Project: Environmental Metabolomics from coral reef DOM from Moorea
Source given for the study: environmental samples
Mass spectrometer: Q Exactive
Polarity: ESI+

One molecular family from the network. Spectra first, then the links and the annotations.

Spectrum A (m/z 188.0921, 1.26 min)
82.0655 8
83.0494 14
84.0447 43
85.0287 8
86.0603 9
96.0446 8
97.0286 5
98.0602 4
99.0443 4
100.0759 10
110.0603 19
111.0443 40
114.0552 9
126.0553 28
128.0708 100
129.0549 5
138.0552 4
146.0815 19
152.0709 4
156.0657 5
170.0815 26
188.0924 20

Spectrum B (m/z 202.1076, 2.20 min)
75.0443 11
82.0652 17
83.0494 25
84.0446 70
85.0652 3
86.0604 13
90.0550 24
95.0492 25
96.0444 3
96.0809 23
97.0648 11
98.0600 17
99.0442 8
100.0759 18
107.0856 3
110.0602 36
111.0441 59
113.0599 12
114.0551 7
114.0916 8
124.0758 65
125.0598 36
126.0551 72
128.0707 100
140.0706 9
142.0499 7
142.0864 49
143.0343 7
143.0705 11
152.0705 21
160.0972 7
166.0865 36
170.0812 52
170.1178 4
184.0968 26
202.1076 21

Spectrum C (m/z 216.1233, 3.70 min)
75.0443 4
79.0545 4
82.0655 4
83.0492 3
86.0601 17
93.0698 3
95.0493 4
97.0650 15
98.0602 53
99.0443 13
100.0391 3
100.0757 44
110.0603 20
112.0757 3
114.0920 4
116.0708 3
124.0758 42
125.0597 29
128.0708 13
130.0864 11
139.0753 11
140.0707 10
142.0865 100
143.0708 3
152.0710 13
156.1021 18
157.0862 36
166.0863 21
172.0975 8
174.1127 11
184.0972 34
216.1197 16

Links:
B vs A: delta m/z 14.0155, +CH2
C vs B: delta m/z 14.0156, +CH2

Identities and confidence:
A: Tentative: Alaremycin 2 (C8H13NO4, [M+H]+), CC(=O)NC(C)C(=O)CCC(=O)O, or a close isomer. (Organic acids and derivatives > Keto acids and derivatives)
B: Composition C9H16NO4+; not identified further.
C: Composition C10H18NO4+; not identified further.
